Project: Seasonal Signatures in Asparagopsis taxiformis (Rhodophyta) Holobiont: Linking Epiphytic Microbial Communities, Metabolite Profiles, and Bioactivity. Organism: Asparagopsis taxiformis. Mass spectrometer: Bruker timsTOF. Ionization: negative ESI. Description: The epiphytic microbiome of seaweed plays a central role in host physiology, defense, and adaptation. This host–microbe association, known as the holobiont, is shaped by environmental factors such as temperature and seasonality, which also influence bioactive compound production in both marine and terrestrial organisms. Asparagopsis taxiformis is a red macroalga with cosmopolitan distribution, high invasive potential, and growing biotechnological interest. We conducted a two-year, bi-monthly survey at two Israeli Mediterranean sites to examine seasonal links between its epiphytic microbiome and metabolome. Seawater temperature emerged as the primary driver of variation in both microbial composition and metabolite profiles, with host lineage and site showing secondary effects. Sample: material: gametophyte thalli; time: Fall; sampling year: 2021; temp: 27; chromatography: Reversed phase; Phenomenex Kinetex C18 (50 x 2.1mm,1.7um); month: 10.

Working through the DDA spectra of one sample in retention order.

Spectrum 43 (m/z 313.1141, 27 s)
101.024;40.0 (C4H5O3-)
103.003;2.7
113.024;18.3 (C5H5O3-)
119.035;53.4 (C4H7O4-)
120.038;2.6
125.024;12.7 (C6H5O3-)
131.034;4.6 (C5H7O4-)
143.035;10.3 (C6H7O4-)
149.045;6.5 (C5H9O5-)
161.046;28.3 (C6H9O5-)
162.050;2.5
179.056;11.5 (C6H11O6-)
253.093;100.0 (C9H17O8-)
254.096;10.8
Assignment: Likely formula C9H18O8 ([M+CH3COO]-, ion C11H21O10-). Confidence 0.97.
Ranked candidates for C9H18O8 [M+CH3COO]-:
  3-(2,3-dihydroxypropoxy)-6-(hydroxymethyl)oxane-2,4,5-triol, OCC(O)COC1C(O)OC(CO)C(O)C1O 0.19
  OCC(O)COC1OC(CO)C(O)C(O)C1O 0.12
  2-(alpha-galactosyl)glycerol, OCC(CO)OC1OC(CO)C(O)C(O)C1O 0.09
  6-(2,3-dihydroxypropoxymethyl)oxane-2,3,4,5-tetrol, OCC(O)COCC1OC(O)C(O)C(O)C1O 0.03
  other 0.57

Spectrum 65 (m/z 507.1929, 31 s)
101.024;3.6
113.023;2.8
119.035;8.0 (C4H7O4-)
161.046;5.3 (C6H9O5-)
179.057;8.7 (C6H11O6-)
201.025;5.9 (C4H9O9-)
252.801;3.6
253.093;100.0 (C9H17O8-)
253.948;2.0
254.097;13.4
254.797;2.7
311.039;2.6
Assignment: Ion formula C18H35O16-; adduct and structure open. Confidence 0.98.

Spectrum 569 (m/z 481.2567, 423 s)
152.996;36.5 (C3H6O5P-)
171.006;15.8 (C3H8O6P-)
227.030;20.8
245.043;100.0 (C6H14O8P-)
253.219;66.5
254.222;24.3
255.233;66.3 (C16H31O2-)
481.256;71.9 (C22H42O9P- (precursor))
Assignment: Lipid: LPG 16:1 (C22H43O9P, [M-H]-). The chain is known only by its carbons and double bonds.

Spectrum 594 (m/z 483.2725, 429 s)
152.996;9.2 (C3H6O5P-)
227.030;6.6
245.045;4.5
255.234;100.0 (C16H31O2-)
256.236;16.9
428.324;2.1
446.243;2.3
483.273;23.8 (C22H44O9P- (precursor))
Assignment: Fragments are those of a lysophosphatidylglycerol. Mass fits LPG 16:0, C22H45O9P, as [M-H]-.

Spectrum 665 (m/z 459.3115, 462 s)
371.331;100.0 (C26H43O-)
371.356;26.4
372.334;45.7
415.323;91.4 (C27H43O3-)
459.314;60.7 (C28H43O5- (precursor))
Assignment: Ion formula C28H43O5-; adduct and structure open. Confidence 0.93.
Ranked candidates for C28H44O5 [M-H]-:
  CC1(C)C(O)CCC2(C)C1CCC1(C)C2CCC2C3C(C(=O)O)CCC3(C(=O)O)CCC21C 0.14
  Cc1c(C)c(C(CC(=O)O)C(=O)O)c(C)c2c1OC(C)(CCCC(C)CCCC(C)C)CC2 0.05
  other 0.81
